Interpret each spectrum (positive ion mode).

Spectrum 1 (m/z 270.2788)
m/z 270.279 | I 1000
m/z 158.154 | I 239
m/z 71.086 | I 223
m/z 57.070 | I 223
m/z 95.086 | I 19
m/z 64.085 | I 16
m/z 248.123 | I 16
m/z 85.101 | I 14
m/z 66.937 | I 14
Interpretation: Likely formula C17H35NO ([M+H]+, ion C17H36NO+). Confidence 0.97. Eluted at 8.5 min.
Structure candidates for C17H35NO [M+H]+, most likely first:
N,N-bis(2-ethylhexyl)formamide, CCCCC(CC)CN(C=O)CC(CC)CCCC, p=0.28
N,N-dioctylformamide, CCCCCCCCN(C=O)CCCCCCCC, p=0.06
N-octylnonanamide, CCCCCCCCNC(=O)CCCCCCCC, p=0.04
something else, p=0.62

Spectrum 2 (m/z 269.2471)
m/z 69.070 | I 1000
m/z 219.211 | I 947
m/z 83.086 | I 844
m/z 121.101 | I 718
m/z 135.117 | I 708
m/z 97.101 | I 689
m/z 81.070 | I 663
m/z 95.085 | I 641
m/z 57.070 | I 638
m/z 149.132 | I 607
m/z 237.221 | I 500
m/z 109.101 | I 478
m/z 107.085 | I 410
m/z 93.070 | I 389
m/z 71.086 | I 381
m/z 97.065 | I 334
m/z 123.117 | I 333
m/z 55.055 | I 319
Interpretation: Composition C17H33O2+; not identified further. Confidence 1.00. Eluted at 8.2 min.
Structure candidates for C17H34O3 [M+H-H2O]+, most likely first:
methyl 7-hydroxyhexadecanoate, CCCCCCCCCC(O)CCCCCC(=O)OC, p=0.07
methyl 10-hydroxyhexadecanoate, CCCCCCC(O)CCCCCCCCC(=O)OC, p=0.07
methyl 8-hydroxyhexadecanoate, CCCCCCCCC(O)CCCCCCC(=O)OC, p=0.06
methyl 6-hydroxyhexadecanoate, CCCCCCCCCCC(O)CCCCC(=O)OC, p=0.05
methyl 9-hydroxyhexadecanoate, CCCCCCCC(O)CCCCCCCC(=O)OC, p=0.03
something else, p=0.72

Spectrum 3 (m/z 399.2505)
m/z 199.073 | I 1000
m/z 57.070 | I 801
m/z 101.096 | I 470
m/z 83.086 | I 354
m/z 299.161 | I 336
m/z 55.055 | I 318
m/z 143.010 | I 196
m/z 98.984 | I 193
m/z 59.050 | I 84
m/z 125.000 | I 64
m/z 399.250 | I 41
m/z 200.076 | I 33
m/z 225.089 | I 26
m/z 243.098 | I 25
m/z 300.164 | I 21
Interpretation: Best structure, with high confidence: Tri(butoxyethyl)phosphate, CCCCOCCOP(=O)(OCCOCCCC)OCCOCCCC (C18H39O7P, [M+H]+). Confidence 0.97. Eluted at 7.4 min.
Structure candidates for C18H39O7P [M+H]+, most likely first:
Tri(butoxyethyl)phosphate, CCCCOCCOP(=O)(OCCOCCCC)OCCOCCCC, p=0.97
something else, p=0.03

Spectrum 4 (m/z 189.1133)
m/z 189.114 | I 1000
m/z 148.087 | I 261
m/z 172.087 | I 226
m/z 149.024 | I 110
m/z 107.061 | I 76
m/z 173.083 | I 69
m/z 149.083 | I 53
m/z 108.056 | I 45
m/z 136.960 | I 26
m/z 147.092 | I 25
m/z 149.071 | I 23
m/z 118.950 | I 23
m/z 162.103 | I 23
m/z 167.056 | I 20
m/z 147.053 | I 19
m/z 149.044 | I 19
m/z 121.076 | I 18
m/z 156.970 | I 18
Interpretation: Composition C10H13N4+; not identified further. Confidence 0.99. Eluted at 8.7 min.

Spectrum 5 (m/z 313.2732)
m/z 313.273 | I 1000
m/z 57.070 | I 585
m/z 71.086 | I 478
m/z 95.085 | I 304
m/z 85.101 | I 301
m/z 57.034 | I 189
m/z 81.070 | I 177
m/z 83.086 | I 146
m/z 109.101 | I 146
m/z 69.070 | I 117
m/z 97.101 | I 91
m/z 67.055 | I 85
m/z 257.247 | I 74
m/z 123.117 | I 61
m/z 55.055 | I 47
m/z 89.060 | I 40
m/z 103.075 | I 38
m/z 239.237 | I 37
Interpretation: Composition C19H37O3+; not identified further. Class: Glycerolipids. Confidence 1.00. Eluted at 8.3 min.

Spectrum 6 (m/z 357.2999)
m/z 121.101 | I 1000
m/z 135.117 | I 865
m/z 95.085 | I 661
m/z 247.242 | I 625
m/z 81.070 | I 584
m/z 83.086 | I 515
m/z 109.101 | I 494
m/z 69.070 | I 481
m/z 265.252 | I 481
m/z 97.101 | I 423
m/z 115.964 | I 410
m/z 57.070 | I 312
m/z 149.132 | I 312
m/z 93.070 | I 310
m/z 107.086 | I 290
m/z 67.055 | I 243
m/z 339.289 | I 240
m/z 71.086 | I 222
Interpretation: [M+H]+ of MG 18:1, C21H40O4. Confidence 0.97. Eluted at 8.5 min.

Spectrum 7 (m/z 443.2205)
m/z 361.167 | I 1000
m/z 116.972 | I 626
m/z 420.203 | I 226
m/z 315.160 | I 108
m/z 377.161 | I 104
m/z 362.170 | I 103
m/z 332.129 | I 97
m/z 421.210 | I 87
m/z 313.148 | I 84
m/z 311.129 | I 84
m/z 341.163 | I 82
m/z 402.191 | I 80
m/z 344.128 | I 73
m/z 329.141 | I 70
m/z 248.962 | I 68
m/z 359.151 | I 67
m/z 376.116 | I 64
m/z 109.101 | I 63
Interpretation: Not annotated. Eluted at 8.6 min.

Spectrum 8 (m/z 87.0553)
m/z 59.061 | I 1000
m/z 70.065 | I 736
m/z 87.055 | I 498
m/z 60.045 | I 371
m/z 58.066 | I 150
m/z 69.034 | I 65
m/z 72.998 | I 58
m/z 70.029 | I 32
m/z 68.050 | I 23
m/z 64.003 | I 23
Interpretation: Likely formula C3H6N2O ([M+H]+, ion C3H7N2O+). Confidence 0.95. Eluted at 8.3 min.
Structure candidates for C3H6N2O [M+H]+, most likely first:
N-methanimidoyl-N-methylformamide, CN(C=N)C=O, p=0.31
3-aminoazetidin-2-one, NC1CNC1=O, p=0.07
N-(methyliminomethyl)formamide, CN=CNC=O, p=0.05
something else, p=0.57

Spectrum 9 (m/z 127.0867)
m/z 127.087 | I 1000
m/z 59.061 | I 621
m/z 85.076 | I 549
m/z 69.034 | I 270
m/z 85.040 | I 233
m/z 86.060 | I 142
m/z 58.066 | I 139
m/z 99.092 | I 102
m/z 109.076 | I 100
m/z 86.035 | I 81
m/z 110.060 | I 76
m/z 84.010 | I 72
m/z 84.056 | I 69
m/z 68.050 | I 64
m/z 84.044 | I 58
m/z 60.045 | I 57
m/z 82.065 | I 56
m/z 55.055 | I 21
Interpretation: Composition C6H11N2O+; not identified further. Confidence 1.00. Eluted at 8.8 min.

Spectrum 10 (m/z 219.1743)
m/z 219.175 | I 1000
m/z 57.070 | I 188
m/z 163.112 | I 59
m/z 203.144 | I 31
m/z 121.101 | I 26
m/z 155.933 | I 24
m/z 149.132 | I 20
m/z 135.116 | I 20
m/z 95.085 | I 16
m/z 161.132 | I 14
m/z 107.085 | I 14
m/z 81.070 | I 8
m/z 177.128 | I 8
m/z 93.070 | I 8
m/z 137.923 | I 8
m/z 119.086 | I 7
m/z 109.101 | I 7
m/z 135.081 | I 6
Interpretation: Likely formula C15H22O ([M+H]+, ion C15H23O+). Confidence 0.91. Eluted at 7.4 min.
Structure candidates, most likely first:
3,5-Di-tert-butylbenzaldehyde, CC(C)(C)c1cc(C=O)cc(C(C)(C)C)c1 as [M+H]+, p=0.35
3,5-Di-tert-butyl-4-hydroxybenzyl alcohol, CC(C)(C)c1cc(CO)cc(C(C)(C)C)c1O as [M+H-H2O]+, p=0.08
something else, p=0.57

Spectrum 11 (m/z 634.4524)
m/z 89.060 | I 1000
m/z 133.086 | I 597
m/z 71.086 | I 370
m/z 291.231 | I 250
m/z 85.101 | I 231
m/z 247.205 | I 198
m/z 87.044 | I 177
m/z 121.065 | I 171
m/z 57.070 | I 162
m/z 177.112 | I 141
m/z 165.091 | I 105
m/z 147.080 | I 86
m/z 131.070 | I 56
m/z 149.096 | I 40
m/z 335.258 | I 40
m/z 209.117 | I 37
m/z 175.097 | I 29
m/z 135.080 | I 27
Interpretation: [M+NH4]+ of Nonoxynol-9 (C33H60O10); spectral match. CCCCCCCCCc1ccc(OCCOCCOCCOCCOCCOCCOCCOCCOCCO)cc1. Eluted at 7.7 min.

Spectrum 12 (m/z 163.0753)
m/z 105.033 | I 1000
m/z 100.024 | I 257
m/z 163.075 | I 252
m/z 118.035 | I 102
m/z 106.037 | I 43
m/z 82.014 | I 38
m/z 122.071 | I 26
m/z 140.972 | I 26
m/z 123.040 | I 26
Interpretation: Composition C10H11O2+; not identified further. Confidence 0.98. Eluted at 7.4 min.
Structure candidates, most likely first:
Benzoylacetone, CC(=O)CC(=O)c1ccccc1 as [M+H]+, p=0.30
Allyl benzoate, C=CCOC(=O)c1ccccc1 as [M+H]+, p=0.07
3-hydroxypropyl benzoate, O=C(OCCCO)c1ccccc1 as [M+H-H2O]+, p=0.05
2-hydroxypropyl benzoate, CC(O)COC(=O)c1ccccc1 as [M+H-H2O]+, p=0.04
something else, p=0.54

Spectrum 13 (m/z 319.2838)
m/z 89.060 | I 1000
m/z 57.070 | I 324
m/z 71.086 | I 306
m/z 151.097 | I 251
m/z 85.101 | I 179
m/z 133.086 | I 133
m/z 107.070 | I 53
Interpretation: [M+H]+, C18H38O4, CCCCCCCCCCCCOCCOCCOCCO, Triethylene Glycol Monododecyl Ether [level 2] Chain, branch and double-bond positions are not determined. Eluted at 7.9 min.

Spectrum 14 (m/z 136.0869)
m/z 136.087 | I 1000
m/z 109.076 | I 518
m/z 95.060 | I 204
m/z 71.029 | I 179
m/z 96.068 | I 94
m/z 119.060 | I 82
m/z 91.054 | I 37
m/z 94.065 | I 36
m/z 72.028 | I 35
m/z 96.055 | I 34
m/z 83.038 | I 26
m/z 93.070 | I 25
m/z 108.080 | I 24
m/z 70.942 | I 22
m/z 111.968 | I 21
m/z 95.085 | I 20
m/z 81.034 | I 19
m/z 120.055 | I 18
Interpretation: Composition C7H10N3+; not identified further. Confidence 1.00. Eluted at 7.9 min.

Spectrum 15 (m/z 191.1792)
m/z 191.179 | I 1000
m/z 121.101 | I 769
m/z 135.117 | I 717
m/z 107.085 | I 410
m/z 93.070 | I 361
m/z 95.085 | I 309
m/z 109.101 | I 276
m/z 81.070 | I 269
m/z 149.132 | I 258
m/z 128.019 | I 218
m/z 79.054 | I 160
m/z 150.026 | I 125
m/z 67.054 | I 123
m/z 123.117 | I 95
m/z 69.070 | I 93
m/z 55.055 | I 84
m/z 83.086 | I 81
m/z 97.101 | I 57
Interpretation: Composition C14H23+; not identified further. Confidence 1.00. Eluted at 7.5 min.

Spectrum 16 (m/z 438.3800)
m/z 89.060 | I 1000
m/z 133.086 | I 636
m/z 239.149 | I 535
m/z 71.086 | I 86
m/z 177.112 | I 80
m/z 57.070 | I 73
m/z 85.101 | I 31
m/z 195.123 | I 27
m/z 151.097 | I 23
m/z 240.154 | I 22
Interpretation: Likely formula C23H48O6 ([M+NH4]+, ion C23H52NO6+). Confidence 0.90. Eluted at 8.1 min.
Structure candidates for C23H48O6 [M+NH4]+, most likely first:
2-[2-[2-[2-(2-tridecoxyethoxy)ethoxy]ethoxy]ethoxy]ethanol, CCCCCCCCCCCCCOCCOCCOCCOCCOCCO, p=0.13
CCCCCCCCCCCC(C)OCCOCCOCCOCCOCCO (in silico), p=0.08
CCCCCCCC(CCCCC)OCCOCCOCCOCCOCCO, p=0.03
something else, p=0.76

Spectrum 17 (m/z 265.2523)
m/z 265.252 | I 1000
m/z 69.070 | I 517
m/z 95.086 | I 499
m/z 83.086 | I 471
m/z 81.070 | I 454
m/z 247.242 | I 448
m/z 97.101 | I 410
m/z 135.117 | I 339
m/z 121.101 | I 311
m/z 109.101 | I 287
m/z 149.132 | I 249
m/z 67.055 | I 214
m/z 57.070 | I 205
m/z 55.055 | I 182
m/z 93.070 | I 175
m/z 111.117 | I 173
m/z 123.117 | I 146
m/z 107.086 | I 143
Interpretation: Composition C18H33O+; not identified further. Confidence 1.00. Eluted at 7.7 min.

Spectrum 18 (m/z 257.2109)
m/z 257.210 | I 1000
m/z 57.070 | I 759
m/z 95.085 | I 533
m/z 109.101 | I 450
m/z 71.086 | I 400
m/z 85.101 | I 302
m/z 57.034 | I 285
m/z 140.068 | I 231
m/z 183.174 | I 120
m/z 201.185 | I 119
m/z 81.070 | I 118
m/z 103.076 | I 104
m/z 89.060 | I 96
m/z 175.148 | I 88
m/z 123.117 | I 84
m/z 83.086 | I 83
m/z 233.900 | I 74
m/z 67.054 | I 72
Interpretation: Lipid MG 12:0 (C15H30O4, [M+H-H2O]+), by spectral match. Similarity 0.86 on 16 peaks. Eluted at 8.2 min.

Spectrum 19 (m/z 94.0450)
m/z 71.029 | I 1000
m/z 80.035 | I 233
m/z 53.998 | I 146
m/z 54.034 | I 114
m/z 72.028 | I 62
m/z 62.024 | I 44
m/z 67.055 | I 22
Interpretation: Unknown. Eluted at 8.0 min.

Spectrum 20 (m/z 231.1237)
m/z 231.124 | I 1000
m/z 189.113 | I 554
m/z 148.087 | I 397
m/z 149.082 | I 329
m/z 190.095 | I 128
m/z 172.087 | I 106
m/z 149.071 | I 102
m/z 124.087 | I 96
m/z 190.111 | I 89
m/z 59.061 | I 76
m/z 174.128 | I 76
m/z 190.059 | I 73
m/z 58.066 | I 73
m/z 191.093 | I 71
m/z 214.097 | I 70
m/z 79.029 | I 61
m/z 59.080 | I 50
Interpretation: Composition C12H15N4O+; not identified further. Confidence 0.99. Eluted at 8.9 min.

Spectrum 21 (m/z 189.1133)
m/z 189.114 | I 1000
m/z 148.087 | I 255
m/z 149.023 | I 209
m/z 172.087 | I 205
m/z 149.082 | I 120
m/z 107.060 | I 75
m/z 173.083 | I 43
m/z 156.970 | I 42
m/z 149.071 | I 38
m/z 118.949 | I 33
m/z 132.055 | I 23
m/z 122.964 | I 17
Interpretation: Composition C10H13N4+; not identified further. Confidence 0.99. Eluted at 8.2 min.

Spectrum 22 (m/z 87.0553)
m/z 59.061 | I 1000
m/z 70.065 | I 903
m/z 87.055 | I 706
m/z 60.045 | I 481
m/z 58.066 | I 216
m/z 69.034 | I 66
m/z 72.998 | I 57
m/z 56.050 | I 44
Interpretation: Likely formula C3H6N2O ([M+H]+, ion C3H7N2O+). Class: Carboxylic acids and derivatives. Confidence 0.95. Eluted at 7.8 min.
Structure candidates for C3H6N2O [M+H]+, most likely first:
N-methanimidoyl-N-methylformamide, CN(C=N)C=O, p=0.31
3-aminoazetidin-2-one, NC1CNC1=O, p=0.07
N-(methyliminomethyl)formamide, CN=CNC=O, p=0.05
something else, p=0.57

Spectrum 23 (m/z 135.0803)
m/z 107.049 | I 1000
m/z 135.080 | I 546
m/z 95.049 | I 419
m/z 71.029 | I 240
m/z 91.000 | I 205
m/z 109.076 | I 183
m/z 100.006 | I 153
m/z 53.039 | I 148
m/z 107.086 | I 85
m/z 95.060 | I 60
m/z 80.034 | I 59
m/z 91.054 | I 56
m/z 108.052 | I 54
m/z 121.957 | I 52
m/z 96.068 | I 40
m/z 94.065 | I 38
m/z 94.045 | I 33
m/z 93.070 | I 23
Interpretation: Composition C9H11O+; not identified further. Confidence 0.99. Eluted at 8.1 min.
Structure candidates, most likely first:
Chavicol, C=CCc1ccc(O)cc1 as [M+H]+, p=0.06
1-phenoxypropan-2-ol, CC(O)COc1ccccc1 as [M+H-H2O]+, p=0.04
something else, p=0.90

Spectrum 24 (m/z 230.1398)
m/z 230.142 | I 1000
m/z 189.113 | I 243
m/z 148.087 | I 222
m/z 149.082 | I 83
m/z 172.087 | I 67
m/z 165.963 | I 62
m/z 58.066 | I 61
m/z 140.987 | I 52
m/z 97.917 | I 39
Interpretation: No annotation. Eluted at 8.4 min.

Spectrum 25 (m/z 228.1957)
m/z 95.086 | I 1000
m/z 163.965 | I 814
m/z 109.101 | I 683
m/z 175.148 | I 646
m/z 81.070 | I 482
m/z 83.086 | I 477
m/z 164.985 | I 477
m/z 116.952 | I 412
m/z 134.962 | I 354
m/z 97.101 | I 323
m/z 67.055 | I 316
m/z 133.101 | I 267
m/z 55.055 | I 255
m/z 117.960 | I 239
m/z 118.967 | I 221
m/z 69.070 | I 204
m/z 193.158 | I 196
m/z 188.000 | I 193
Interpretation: Composition C13H26NO2+; not identified further. Confidence 0.99. Eluted at 8.9 min.

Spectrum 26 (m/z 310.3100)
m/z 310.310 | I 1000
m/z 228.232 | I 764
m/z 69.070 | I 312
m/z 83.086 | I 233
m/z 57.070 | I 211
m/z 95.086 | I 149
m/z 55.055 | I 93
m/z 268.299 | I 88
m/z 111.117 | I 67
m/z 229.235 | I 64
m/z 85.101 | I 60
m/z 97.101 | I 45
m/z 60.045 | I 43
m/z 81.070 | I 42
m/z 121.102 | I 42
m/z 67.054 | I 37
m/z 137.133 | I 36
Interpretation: Composition C20H40NO+; not identified further. Confidence 1.00. Eluted at 8.8 min.

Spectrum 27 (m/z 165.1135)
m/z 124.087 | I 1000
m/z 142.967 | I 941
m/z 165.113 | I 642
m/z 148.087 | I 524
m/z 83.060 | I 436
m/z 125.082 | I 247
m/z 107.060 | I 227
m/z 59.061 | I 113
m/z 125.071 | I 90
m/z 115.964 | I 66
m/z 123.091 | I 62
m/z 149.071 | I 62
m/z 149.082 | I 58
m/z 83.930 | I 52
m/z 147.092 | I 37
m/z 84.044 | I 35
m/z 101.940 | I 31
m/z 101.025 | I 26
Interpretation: Composition C8H13N4+; not identified further. Confidence 1.00. Eluted at 8.5 min.

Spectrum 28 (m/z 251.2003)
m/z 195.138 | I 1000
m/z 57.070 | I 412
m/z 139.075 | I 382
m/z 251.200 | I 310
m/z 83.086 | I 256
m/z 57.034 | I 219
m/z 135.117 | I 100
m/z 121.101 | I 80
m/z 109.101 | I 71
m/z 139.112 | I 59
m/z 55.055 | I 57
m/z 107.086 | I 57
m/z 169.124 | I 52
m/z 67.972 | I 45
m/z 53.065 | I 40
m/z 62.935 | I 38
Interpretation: Likely formula C16H26O2 ([M+H]+, ion C16H27O2+). Confidence 0.88. Eluted at 7.5 min.
Structure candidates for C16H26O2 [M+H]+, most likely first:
2,6-ditert-butyl-4-methoxy-4-methylcyclohexa-2,5-dien-1-one, COC1(C)C=C(C(C)(C)C)C(=O)C(C(C)(C)C)=C1, p=0.10
1,4-ditert-butyl-2,5-dimethoxybenzene, COc1cc(C(C)(C)C)c(OC)cc1C(C)(C)C, p=0.06
something else, p=0.84

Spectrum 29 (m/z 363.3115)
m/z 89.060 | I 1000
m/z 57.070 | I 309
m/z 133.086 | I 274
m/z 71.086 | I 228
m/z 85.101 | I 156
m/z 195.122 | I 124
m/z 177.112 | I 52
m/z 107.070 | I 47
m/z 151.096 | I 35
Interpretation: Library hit: 3,6,9,12-Tetraoxatetracosan-1-ol; C20H42O5; [M+H]+; CCCCCCCCCCCCOCCOCCOCCOCCO. The spectrum does not place double bonds or branches. Eluted at 7.9 min.

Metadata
Source given for the study: food fermentation metagenome
MS platform: Q Exactive
Preparation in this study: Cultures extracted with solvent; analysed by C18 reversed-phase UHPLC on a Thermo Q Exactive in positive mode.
Study design: Untargeted metabolomics of cheese-associated microbial cultures, including bacterial and fungal isolates grown alone and in co-culture with E. coli strains. The design includes monocultures and pairwise co-cultures plus solvent, wash and standard runs.
Method: C18 RP-UHPLC positive, Q Exactive
Treatment: monoculture
Dataset: cheese cultures - Jan 2018
Accession: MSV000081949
